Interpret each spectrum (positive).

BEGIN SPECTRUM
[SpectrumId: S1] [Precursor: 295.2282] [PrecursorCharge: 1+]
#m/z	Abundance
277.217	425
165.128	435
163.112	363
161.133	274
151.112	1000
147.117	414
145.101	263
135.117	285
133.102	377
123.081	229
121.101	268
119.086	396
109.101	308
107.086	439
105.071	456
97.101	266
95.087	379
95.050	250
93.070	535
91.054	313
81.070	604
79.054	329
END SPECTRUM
Main product ions: 151.112 C10H15O+, 93.070 C7H9+, 81.070 C6H9+. Composition C18H31O3+; not identified further. Elutes at 5.3 min.

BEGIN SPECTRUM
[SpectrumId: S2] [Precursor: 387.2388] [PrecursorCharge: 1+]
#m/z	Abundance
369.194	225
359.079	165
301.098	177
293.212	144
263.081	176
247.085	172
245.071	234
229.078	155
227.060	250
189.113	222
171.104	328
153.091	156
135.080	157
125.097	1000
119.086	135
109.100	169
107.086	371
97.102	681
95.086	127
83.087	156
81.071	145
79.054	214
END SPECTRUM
Composition C20H35O7+; not identified further. Elutes at 5.3 min.

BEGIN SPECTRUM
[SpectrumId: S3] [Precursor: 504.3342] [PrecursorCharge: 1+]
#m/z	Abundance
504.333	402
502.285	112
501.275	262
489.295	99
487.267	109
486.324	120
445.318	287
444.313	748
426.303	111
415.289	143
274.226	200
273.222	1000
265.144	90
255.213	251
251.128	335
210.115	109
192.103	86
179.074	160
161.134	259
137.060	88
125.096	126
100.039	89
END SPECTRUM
C29H46NO6+; most likely C29H45NO6 as [M+H]+. No structure assigned. Elutes at 5.3 min.
Candidates for C29H45NO6 [M+H]+, with the chance of each: CC(=O)OC1CC(C(=O)O)CNC12OC1CC3C4CCC5CC(O)CCC5(C)C4CCC3(C)C1C2C (in silico) 0.11 | other 0.89

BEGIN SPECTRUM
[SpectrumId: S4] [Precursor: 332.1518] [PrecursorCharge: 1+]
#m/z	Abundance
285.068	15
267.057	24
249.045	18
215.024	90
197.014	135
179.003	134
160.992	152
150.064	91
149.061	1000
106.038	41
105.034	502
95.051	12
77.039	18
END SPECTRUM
Fragments: 149.061 C9H9O2+, 105.034 C7H5O+. Diethylene glycol dibenzoate, O=C(OCCOCCOC(=O)c1ccccc1)c1ccccc1; C18H18O5, [M+NH4]+. No standard was run. Class: Benzene and substituted derivatives. Elutes at 6.6 min.
Candidates for C18H18O5 [M+NH4]+, with the chance of each: Diethylene glycol dibenzoate, O=C(OCCOCCOC(=O)c1ccccc1)c1ccccc1 0.93 | other 0.07

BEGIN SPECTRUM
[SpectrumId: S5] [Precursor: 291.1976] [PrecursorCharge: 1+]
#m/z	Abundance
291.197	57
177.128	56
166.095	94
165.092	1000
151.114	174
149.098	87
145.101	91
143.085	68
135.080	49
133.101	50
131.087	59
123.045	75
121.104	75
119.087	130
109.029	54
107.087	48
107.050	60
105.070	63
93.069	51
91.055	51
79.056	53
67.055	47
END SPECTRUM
Composition C18H27O3+; not identified further. Elutes at 7.0 min.

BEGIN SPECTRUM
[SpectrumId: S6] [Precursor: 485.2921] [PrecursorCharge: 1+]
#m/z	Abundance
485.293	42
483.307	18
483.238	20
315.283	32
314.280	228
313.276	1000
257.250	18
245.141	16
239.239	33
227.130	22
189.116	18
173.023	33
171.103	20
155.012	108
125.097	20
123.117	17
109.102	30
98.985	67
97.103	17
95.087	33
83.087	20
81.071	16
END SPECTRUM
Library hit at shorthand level: LPG 16:0 | C22H45O9P | [M+H]+. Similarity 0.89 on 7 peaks. Elutes at 7.2 min.

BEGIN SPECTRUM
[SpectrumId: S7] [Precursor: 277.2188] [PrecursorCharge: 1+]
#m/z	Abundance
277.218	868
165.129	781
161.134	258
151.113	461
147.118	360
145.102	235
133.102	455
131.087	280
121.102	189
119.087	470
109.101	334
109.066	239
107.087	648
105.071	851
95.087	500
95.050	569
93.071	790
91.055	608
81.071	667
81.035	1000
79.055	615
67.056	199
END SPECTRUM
Composition C18H29O2+; not identified further. Elutes at 7.3 min.

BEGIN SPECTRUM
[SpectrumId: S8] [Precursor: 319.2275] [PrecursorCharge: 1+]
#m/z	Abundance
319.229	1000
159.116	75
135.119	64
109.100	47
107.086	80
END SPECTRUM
Composition C18H32NaO3+; not identified further. This ion alone may not settle the call. Elutes at 7.7 min.

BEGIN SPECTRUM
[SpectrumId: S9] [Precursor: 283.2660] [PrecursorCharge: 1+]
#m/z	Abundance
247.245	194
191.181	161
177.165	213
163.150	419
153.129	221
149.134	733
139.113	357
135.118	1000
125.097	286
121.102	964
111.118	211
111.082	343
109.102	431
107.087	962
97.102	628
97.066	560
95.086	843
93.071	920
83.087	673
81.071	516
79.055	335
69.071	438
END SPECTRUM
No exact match. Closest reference: Lactobacillic acid, CCCCCCC1CC1CCCCCCCCCC(=O)O ([M+H]+ 297.2788), shifted by -14.0157 (-CH2). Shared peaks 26, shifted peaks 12. Likely C18H34O2, observed as [M+H]+. Most simply one CH2 fewer (demethylated form or lower homolog), position undetermined. Treat the relationship as a lead only. Elutes at 7.7 min.

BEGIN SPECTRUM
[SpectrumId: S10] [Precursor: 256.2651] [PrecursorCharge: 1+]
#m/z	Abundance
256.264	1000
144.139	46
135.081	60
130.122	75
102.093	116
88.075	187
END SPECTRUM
Main product ions: 130.122 C7H16NO+, 102.093 C5H12NO+, 88.075 C4H10NO+. C16H34NO+; most likely C16H33NO as [M+H]+. No structure assigned. Elutes at 8.4 min.
Candidates for C16H33NO [M+H]+, with the chance of each: N-dodecylbutanamide, CCCCCCCCCCCCNC(=O)CCC 0.12 | Palmitamide, CCCCCCCCCCCCCCCC(N)=O 0.09 | N-tetradecylacetamide, CCCCCCCCCCCCCCNC(C)=O 0.06 | other 0.73

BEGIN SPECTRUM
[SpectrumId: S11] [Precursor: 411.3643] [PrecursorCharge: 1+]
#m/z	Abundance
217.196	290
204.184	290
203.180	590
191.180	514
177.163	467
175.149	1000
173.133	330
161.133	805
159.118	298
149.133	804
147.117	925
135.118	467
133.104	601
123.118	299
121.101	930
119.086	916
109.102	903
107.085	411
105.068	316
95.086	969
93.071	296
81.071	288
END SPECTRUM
C29H47O+; most likely C29H46O as [M+H]+. No structure assigned. Elutes at 8.7 min.
Candidates for C29H46O [M+H]+, with the chance of each: CC1(C)CCC2CCC3(C)C(=CCC4C5(C)CCC(=O)C(C)(C)C5CCC43C)C2C1 0.29 | CC1CCC2(C)CCC3(C)C(=CCC4C5(C)CCC(=O)C(C)C5CCC43C)C2C1C 0.03 | other 0.68

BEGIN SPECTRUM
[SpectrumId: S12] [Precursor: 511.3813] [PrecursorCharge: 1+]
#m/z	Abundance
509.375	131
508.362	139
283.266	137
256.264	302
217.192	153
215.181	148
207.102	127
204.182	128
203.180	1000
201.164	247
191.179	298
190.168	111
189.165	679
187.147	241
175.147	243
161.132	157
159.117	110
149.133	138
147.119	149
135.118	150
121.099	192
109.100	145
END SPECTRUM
Composition C33H51O4+; not identified further. Elutes at 9.4 min.

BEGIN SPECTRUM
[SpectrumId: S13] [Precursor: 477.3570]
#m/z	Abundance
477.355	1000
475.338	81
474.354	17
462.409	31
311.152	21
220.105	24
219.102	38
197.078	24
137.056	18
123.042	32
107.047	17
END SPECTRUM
Unassigned. Elutes at 9.6 min.

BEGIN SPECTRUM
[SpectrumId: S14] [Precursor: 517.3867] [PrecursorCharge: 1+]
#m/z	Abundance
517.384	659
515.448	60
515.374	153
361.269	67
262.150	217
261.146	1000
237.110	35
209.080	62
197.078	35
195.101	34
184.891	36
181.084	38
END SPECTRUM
C30H54NaO5+; most likely C30H54O5 as [M+Na]+. No structure assigned. Elutes at 9.9 min.

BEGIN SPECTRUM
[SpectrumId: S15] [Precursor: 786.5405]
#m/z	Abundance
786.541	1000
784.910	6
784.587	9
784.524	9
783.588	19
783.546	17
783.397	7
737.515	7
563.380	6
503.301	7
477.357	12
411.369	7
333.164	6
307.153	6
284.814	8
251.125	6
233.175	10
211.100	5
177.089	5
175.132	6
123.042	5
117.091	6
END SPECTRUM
Unassigned. Elutes at 10.1 min.

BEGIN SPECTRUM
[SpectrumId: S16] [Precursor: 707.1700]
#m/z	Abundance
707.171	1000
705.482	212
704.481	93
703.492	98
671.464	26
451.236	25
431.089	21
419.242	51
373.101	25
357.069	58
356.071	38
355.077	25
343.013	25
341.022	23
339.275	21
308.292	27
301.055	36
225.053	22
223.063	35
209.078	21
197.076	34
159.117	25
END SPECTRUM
Not annotated. Elutes at 10.1 min.

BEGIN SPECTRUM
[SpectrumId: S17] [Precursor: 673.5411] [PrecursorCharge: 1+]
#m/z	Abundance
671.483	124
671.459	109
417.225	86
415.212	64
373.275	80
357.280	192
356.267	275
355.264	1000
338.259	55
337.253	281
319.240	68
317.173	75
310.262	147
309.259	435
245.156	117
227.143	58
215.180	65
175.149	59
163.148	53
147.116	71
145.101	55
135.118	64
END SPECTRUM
C42H73O6+; most likely C42H72O6 as [M+H]+. No structure assigned. Elutes at 10.2 min.
Candidates for C42H72O6 [M+H]+, with the chance of each: CCCCCCC(O)CCCCCCCCCCC(=O)OC1CCC2(C)C(CCC3C2CC(=O)C2(C)C(C(C)CCC(=O)O)CCC32)C1 (in silico) 0.09 | CCCCCCCCC=CCCCCCCCC(=O)OC1CCC2(C)C(C1)CC(O)C1C2CC(O)C2(C)C(C(C)CCC(=O)O)CCC12 0.07 | other 0.84

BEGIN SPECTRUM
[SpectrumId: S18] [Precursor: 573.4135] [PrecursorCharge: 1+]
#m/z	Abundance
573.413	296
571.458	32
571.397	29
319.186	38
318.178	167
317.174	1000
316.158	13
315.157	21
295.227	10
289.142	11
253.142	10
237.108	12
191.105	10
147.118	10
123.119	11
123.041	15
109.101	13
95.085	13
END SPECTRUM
C33H58NaO6+; most likely C33H58O6 as [M+Na]+. No structure assigned. Elutes at 10.2 min.

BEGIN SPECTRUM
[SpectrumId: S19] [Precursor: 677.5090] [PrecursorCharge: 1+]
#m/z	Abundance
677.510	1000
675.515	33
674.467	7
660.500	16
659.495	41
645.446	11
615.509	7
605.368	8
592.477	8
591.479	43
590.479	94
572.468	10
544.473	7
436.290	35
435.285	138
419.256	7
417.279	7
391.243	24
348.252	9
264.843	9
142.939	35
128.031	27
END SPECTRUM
Main product ions: 659.495 C37H68N2NaO6+, 435.285 C22H40N2NaO5+. C37H70N2NaO7+; most likely C37H70N2O7 as [M+Na]+. No structure assigned. Elutes at 10.8 min.
Candidates for C37H70N2O7 [M+Na]+, with the chance of each: CC(C)CCCCCCCCCCCC(=O)OC(CCCCCCCCCCCC(C)C)CC(=O)NCC(=O)NC(CO)C(=O)O 0.48 | NAGlySer 15:0/17:0, CCCCCCCCCCCCCCC(=O)OC(CCCCCCCC)CCCCCCCC(=O)NCC(=O)NC(CO)C(=O)O 0.07 | CCCC(C)CCCCCCCCCC(CC(=O)NCC(=O)NC(CO)C(=O)O)OC(=O)CCCCCCCCCCCC(C)C 0.05 | other 0.40

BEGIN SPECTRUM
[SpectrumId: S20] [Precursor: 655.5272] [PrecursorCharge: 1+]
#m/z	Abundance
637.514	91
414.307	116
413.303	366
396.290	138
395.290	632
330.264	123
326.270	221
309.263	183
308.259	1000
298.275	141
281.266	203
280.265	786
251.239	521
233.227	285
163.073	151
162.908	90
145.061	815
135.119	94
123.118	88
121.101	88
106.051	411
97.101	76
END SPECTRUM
C37H71N2O7+; most likely C37H70N2O7 as [M+H]+. No structure assigned. Elutes at 10.9 min.
Candidates for C37H70N2O7 [M+H]+, with the chance of each: CC(C)CCCCCCCCCCCC(=O)OC(CCCCCCCCCCCC(C)C)CC(=O)NCC(=O)NC(CO)C(=O)O 0.49 | NAGlySer 15:0/17:0, CCCCCCCCCCCCCCC(=O)OC(CCCCCCCC)CCCCCCCC(=O)NCC(=O)NC(CO)C(=O)O 0.05 | other 0.46

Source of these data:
Organism or sample type: Homo sapiens
Instrument: maXis
Study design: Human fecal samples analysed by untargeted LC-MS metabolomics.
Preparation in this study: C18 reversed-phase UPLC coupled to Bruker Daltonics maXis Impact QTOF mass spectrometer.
Material: feces
Method: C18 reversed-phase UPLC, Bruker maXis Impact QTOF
Dataset: ONR - Human- QTOF
Keywords: human, fecal
